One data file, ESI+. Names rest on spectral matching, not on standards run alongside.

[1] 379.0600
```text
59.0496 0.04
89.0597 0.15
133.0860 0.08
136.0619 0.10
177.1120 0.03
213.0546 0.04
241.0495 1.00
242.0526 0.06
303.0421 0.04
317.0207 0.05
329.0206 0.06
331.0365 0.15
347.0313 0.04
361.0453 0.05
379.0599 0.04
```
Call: Unassigned. Eluted at 154 s.

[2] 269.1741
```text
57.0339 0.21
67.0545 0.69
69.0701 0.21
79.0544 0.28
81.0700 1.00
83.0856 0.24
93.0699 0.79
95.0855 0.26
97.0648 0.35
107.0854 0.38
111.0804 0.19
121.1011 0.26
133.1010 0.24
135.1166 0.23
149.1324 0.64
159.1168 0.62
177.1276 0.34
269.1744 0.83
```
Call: Composition C15H25O4+; not identified further. Eluted at 172 s.
Peaks:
- 57.0339 = C3H5O+
- 67.0545 = C5H7+
- 69.0701 = C5H9+
- 79.0544 = C6H7+
- 81.0700 = C6H9+
- 83.0856 = C6H11+
- 93.0699 = C7H9+
- 95.0855 = C7H11+
- 97.0648 = C6H9O+
- 107.0854 = C8H11+
- 111.0804 = C7H11O+
- 121.1011 = C9H13+
- 133.1010 = C10H13+
- 135.1166 = C10H15+
- 149.1324 = C11H17+
- 159.1168 = C12H15+
- 177.1276 = C12H17O+ loss of C3H8O3
- 269.1744 = precursor

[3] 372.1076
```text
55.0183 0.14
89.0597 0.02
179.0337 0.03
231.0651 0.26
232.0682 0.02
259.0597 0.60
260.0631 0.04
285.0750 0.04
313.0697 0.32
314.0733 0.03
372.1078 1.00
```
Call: Composition C19H18NO7+; not identified further. Eluted at 173 s.
Peaks:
- 55.0183 = C3H3O+
- 179.0337 = C9H7O4+
- 231.0651 = C13H11O4+
- 259.0597 = C14H11O5+
- 285.0750 = C16H13O5+ loss of C3H5NO2
- 313.0697 = C17H13O6+ loss of C2H5NO
- 372.1078 = precursor

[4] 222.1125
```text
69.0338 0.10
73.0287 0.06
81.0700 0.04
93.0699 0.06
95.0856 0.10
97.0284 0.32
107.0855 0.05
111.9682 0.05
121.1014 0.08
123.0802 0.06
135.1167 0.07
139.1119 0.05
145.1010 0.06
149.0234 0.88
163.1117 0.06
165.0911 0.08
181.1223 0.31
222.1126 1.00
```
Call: Composition C12H16NO3+; not identified further. Eluted at 146 s.
Peaks:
- 69.0338 = C4H5O+
- 73.0287 = C3H5O2+
- 81.0700 = C6H9+
- 93.0699 = C7H9+
- 95.0856 = C7H11+
- 97.0284 = C5H5O2+
- 107.0855 = C8H11+
- 121.1014 = C9H13+
- 123.0802 = C8H11O+ loss of C4H5NO2
- 135.1167 = C10H15+ loss of C2HNO3
- 139.1119 = C9H15O+ loss of C3HNO2
- 145.1010 = C11H13+ loss of CH3NO3
- 149.0234 = C8H5O3+ loss of C4H11N
- 163.1117 = C11H15O+ loss of CHNO2
- 165.0911 = C10H13O2+ loss of C2H3NO
- 222.1126 = precursor

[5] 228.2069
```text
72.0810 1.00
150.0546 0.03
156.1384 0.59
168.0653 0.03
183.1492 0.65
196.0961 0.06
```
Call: Composition C12H26N3O+; not identified further. Eluted at 151 s.
Peaks:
- 72.0810 = C4H10N+
- 156.1384 = C9H18NO+ loss of C3H8N2
- 183.1492 = C10H19N2O+ loss of C2H7N

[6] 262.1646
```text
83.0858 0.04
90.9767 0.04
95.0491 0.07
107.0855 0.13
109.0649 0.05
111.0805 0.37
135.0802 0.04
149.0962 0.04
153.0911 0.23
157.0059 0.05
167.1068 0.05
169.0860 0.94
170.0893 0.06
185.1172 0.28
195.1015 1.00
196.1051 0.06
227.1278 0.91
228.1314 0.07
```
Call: Ion C12H24NO5+, likely [M+NH4]+ of C12H20O5; structure open. Eluted at 149 s.
Peaks:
- 83.0858 = C6H11+
- 95.0491 = C6H7O+
- 107.0855 = C8H11+
- 109.0649 = C7H9O+
- 111.0805 = C7H11O+
- 135.0802 = C9H11O+
- 149.0962 = C10H13O+
- 153.0911 = C9H13O2+
- 167.1068 = C10H15O2+ loss of C2H9NO3
- 169.0860 = C9H13O3+ loss of C3H11NO2
- 185.1172 = C10H17O3+ loss of C2H7NO2
- 195.1015 = C11H15O3+ loss of CH9NO2
- 227.1278 = C12H19O4+ loss of H2O + NH3

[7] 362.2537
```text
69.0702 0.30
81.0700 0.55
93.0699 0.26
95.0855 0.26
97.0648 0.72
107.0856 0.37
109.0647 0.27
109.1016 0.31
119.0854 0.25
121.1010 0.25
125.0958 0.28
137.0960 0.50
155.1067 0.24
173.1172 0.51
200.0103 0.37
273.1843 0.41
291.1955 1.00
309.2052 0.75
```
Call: Composition C18H36NO6+; not identified further. Eluted at 149 s.
Peaks:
- 69.0702 = C5H9+
- 81.0700 = C6H9+
- 93.0699 = C7H9+
- 95.0855 = C7H11+
- 97.0648 = C6H9O+
- 107.0856 = C8H11+
- 109.0647 = C7H9O+
- 109.1016 = C8H13+
- 119.0854 = C9H11+
- 121.1010 = C9H13+
- 125.0958 = C8H13O+
- 137.0960 = C9H13O+
- 155.1067 = C9H15O2+
- 173.1172 = C9H17O3+
- 273.1843 = C18H25O2+ loss of H11NO4
- 291.1955 = C18H27O3+ loss of H9NO3
- 309.2052 = C18H29O4+ loss of 2 H2O + NH3

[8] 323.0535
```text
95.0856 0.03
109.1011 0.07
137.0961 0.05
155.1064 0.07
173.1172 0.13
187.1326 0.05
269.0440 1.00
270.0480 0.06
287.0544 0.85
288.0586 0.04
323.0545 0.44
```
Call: Composition C18H11O6+; not identified further. Eluted at 168 s.
Peaks:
- 269.0440 = C15H9O5+ loss of C3H2O
- 323.0545 = precursor

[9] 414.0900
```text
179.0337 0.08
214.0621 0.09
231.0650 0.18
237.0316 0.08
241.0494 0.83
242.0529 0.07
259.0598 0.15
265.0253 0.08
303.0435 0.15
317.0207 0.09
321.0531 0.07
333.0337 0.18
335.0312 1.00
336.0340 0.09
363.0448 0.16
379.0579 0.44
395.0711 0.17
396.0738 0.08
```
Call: No annotation. Eluted at 156 s.

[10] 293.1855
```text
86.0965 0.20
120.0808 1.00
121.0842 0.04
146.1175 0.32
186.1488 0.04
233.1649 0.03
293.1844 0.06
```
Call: Ion C16H25N2O3+, likely [M+H]+ of C16H24N2O3; structure open. Class: Carboxylic acids and derivatives. Eluted at 144 s.
Peaks:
- 86.0965 = C5H12N+
- 120.0808 = C8H10N+
- 146.1175 = C7H16NO2+
- 186.1488 = C10H20NO2+
- 293.1844 = precursor
Structure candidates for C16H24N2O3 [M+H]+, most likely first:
- COC(=O)C(CC(C)C)NC(=O)C(N)Cc1ccccc1, p=46%
- COC(=O)C(Cc1ccccc1)NC(=O)C(N)CC(C)C, p=7%
- CCC(C)C(NC(=O)C(N)Cc1ccccc1)C(=O)OC (in silico), p=3%
- not listed, p=44%

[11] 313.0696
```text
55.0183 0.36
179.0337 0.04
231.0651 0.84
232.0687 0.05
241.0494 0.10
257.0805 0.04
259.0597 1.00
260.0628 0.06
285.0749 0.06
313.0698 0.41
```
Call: Composition C17H13O6+; not identified further. Eluted at 173 s.
Peaks:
- 55.0183 = C3H3O+
- 231.0651 = C13H11O4+ loss of C4H2O2
- 241.0494 = C14H9O4+ loss of C3H4O2
- 257.0805 = C15H13O4+ loss of C2O2
- 259.0597 = C14H11O5+ loss of C3H2O
- 285.0749 = C16H13O5+ loss of CO
- 313.0698 = precursor

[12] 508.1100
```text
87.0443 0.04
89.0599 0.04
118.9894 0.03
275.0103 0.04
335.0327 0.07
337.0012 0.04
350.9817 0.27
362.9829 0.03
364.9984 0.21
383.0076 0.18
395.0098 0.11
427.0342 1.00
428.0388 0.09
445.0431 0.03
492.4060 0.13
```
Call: Unknown. Eluted at 176 s.

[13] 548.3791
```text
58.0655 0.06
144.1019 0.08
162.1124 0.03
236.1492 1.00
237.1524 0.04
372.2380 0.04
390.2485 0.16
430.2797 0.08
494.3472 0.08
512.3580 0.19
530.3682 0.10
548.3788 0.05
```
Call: Ion C28H54NO9+, likely [M+H]+ of C28H53NO9; structure open. Eluted at 160 s.
Peaks:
- 58.0655 = C3H8N+
- 144.1019 = C7H14NO2+
- 236.1492 = C10H22NO5+
- 372.2380 = C19H34NO6+
- 390.2485 = C19H36NO7+
- 430.2797 = C22H40NO7+
- 494.3472 = C28H48NO6+ loss of 3 H2O
- 512.3580 = C28H50NO7+ loss of 2 H2O
- 530.3682 = C28H52NO8+ loss of H2O
- 548.3788 = precursor

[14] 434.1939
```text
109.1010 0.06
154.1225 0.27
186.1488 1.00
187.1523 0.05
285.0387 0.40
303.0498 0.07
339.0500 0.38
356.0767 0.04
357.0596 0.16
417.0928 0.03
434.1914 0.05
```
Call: Unknown. Eluted at 162 s.

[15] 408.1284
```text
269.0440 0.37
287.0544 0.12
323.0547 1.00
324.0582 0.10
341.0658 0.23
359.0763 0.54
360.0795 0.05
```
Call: Level 3: C19H18O9 | [M+NH4]+ | COCc1c(O)c(C(=O)O)c(C)c2c1OC(=O)c1c(C)cc(O)c(CO)c1O2 or isomer. Eluted at 168 s.
Peaks:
- 287.0544 = C15H11O6+
- 323.0547 = C18H11O6+ loss of CH11NO3
- 341.0658 = C18H13O7+ loss of CH9NO2
- 359.0763 = C18H15O8+ loss of CH7NO

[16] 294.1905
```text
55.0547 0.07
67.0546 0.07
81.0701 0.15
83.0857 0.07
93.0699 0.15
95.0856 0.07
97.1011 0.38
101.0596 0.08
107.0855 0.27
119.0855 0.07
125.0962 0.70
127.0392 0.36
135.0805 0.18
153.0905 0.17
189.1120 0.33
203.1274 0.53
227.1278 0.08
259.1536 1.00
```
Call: Ion C13H28NO6+, likely [M+NH4]+ of C13H24O6; structure open. Eluted at 161 s.
Peaks:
- 55.0547 = C4H7+
- 67.0546 = C5H7+
- 81.0701 = C6H9+
- 83.0857 = C6H11+
- 93.0699 = C7H9+
- 95.0856 = C7H11+
- 97.1011 = C7H13+
- 101.0596 = C5H9O2+
- 107.0855 = C8H11+
- 119.0855 = C9H11+
- 125.0962 = C8H13O+
- 127.0392 = C6H7O3+
- 135.0805 = C9H11O+
- 153.0905 = C9H13O2+
- 189.1120 = C9H17O4+
- 203.1274 = C10H19O4+ loss of C3H9NO2
- 227.1278 = C12H19O4+ loss of CH9NO2
- 259.1536 = C13H23O5+ loss of H2O + NH3
Structure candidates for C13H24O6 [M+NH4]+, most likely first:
- 9-O-(2,3-dihydroxypropyl) 1-O-methyl nonanedioate, COC(=O)CCCCCCCC(=O)OCC(O)CO (in silico), p=9%
- COC(=O)CCCCCCCC(=O)OC(CO)CO (in silico), p=3%
- not listed, p=88%

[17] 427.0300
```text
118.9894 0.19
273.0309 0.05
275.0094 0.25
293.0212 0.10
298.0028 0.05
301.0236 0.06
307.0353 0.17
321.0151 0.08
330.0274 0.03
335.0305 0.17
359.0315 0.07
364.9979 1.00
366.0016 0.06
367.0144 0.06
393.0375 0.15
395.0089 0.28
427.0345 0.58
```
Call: Unassigned. Eluted at 177 s.

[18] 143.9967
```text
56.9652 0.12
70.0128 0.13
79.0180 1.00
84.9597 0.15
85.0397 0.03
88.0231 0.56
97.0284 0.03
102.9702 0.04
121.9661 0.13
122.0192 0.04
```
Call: No annotation. Eluted at 149 s.

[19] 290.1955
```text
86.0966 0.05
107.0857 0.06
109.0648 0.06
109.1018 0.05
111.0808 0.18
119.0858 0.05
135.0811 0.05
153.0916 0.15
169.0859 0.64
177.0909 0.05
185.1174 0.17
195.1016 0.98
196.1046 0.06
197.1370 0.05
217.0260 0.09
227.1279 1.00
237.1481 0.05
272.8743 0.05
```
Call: Ion C14H28NO5+, likely [M+NH4]+ of C14H24O5; structure open. Eluted at 145 s.
Peaks:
- 107.0857 = C8H11+
- 109.0648 = C7H9O+
- 109.1018 = C8H13+
- 111.0808 = C7H11O+
- 119.0858 = C9H11+
- 135.0811 = C9H11O+
- 153.0916 = C9H13O2+
- 177.0909 = C11H13O2+
- 185.1174 = C10H17O3+
- 195.1016 = C11H15O3+ loss of C3H13NO2
- 227.1279 = C12H19O4+ loss of C2H9NO
- 237.1481 = C14H21O3+ loss of 2 H2O + NH3

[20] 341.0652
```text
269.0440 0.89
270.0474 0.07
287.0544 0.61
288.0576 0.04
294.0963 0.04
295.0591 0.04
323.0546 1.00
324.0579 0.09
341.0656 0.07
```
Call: Composition C18H13O7+; not identified further. Eluted at 168 s.
Peaks:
- 269.0440 = C15H9O5+ loss of C3H4O2
- 287.0544 = C15H11O6+ loss of C3H2O
- 323.0546 = C18H11O6+ loss of H2O
- 341.0656 = precursor

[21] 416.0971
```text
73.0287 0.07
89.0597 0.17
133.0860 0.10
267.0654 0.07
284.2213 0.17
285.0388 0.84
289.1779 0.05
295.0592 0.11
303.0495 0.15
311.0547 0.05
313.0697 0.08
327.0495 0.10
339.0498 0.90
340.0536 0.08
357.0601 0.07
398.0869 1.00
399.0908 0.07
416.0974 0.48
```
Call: Ion C20H18NO9+, likely [M+H]+ of C20H17NO9; structure open. Eluted at 170 s.
Peaks:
- 73.0287 = C3H5O2+
- 89.0597 = C4H9O2+
- 267.0654 = C16H11O4+
- 285.0388 = C15H9O6+
- 295.0592 = C17H11O5+
- 303.0495 = C15H11O7+
- 311.0547 = C17H11O6+
- 313.0697 = C17H13O6+
- 327.0495 = C17H11O7+ loss of C3H7NO2
- 339.0498 = C18H11O7+ loss of C2H7NO2
- 357.0601 = C18H13O8+ loss of C2H5NO
- 398.0869 = C20H16NO8+ loss of H2O
- 416.0974 = precursor
Structure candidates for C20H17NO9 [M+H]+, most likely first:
- CC(=O)NCc1c(O)c(C(=O)O)c(C)c2c1OC(=O)c1c(C)cc(O)c(C=O)c1O2 (in silico), p=16%
- not listed, p=84%

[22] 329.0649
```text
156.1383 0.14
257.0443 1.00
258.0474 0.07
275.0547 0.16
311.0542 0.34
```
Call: Composition C17H13O7+; not identified further. Eluted at 156 s.
Peaks:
- 257.0443 = C14H9O5+ loss of C3H4O2
- 275.0547 = C14H11O6+ loss of C3H2O
- 311.0542 = C17H11O6+ loss of H2O

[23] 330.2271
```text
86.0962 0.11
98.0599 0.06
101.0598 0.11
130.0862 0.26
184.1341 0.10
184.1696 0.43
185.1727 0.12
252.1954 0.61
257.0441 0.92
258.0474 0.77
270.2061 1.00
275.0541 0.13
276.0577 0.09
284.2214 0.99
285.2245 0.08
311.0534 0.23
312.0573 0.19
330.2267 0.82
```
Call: Ion C17H32NO5+, likely [M+H]+ of C17H31NO5; structure open. Eluted at 154 s.
Peaks:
- 86.0962 = C5H12N+
- 98.0599 = C5H8NO+
- 101.0598 = C5H9O2+
- 130.0862 = C6H12NO2+
- 184.1341 = C10H18NO2+
- 184.1696 = C11H22NO+
- 252.1954 = C15H26NO2+ loss of C2H6O3
- 270.2061 = C15H28NO3+ loss of C2H4O2
- 284.2214 = C16H30NO3+ loss of CH2O2
- 330.2267 = precursor

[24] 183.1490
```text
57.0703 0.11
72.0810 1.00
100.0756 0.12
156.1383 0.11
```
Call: Composition C10H19N2O+; not identified further. Eluted at 151 s.
Peaks:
- 57.0703 = C4H9+
- 72.0810 = C4H10N+
- 100.0756 = C5H10NO+ loss of C5H9N
- 156.1383 = C9H18NO+ loss of HCN

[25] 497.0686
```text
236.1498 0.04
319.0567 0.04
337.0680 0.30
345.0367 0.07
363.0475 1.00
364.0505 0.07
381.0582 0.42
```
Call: Ion C22H18NaO12+, likely [M+Na]+ of C22H18O12; structure open. Eluted at 169 s.
Peaks:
- 319.0567 = C17H12NaO5+
- 337.0680 = C17H14NaO6+
- 345.0367 = C18H10NaO6+
Structure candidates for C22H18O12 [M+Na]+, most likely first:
- Cc1cc(O)c(CO)c2c1C(=O)Oc1c(COC(=O)C=CC(=O)O)c(O)c(C(=O)O)c(C)c1O2, p=10%
- not listed, p=90%

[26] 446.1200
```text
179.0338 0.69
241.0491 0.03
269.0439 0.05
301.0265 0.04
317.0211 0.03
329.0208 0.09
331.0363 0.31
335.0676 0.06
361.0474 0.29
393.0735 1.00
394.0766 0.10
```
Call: No confident match or formula. Eluted at 152 s.

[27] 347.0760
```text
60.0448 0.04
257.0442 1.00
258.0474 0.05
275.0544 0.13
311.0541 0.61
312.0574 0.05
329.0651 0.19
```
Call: Ion C17H15O8+, likely [M+H]+ of C17H14O8; structure open. Eluted at 156 s.
Peaks:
- 257.0442 = C14H9O5+ loss of C3H6O3
- 275.0544 = C14H11O6+ loss of C3H4O2
- 311.0541 = C17H11O6+ loss of 2 H2O
- 329.0651 = C17H13O7+ loss of H2O
Structure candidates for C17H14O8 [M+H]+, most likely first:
- Cc1cc(O)cc2c1C(=O)Oc1c(CO)c(O)c(C(=O)O)c(C)c1O2 (in silico), p=18%
- Cc1cc(O)c(CO)c2c1C(=O)Oc1cc(O)c(C(=O)O)c(C)c1O2 (in silico), p=4%
- not listed, p=78%

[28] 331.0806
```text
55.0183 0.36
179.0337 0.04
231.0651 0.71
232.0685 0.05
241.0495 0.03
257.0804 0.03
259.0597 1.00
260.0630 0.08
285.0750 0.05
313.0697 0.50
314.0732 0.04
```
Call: Composition C17H15O7+; not identified further. Eluted at 172 s.
Peaks:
- 55.0183 = C3H3O+
- 231.0651 = C13H11O4+
- 259.0597 = C14H11O5+ loss of C3H4O2
- 285.0750 = C16H13O5+ loss of CH2O2
- 313.0697 = C17H13O6+ loss of H2O

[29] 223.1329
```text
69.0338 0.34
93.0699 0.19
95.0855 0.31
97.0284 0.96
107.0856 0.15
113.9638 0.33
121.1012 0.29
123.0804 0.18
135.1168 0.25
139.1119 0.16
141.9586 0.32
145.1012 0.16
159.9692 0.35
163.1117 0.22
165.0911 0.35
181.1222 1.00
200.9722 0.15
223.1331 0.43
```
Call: Composition C13H19O3+; not identified further. Eluted at 147 s.
Peaks:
- 69.0338 = C4H5O+
- 93.0699 = C7H9+
- 95.0855 = C7H11+
- 97.0284 = C5H5O2+
- 107.0856 = C8H11+
- 121.1012 = C9H13+
- 123.0804 = C8H11O+
- 135.1168 = C10H15+ loss of C3H4O3
- 139.1119 = C9H15O+ loss of C4H4O2
- 145.1012 = C11H13+ loss of C2H6O3
- 163.1117 = C11H15O+ loss of C2H4O2
- 165.0911 = C10H13O2+ loss of C3H6O
- 181.1222 = C11H17O2+ loss of C2H2O
- 223.1331 = precursor

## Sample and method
Source given for the study: environmental samples
Instrument: Q Exactive
Preparation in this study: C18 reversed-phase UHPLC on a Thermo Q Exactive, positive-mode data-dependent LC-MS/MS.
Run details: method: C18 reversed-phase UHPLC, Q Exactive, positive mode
Project: EMP 500 Metabolomics
Tags: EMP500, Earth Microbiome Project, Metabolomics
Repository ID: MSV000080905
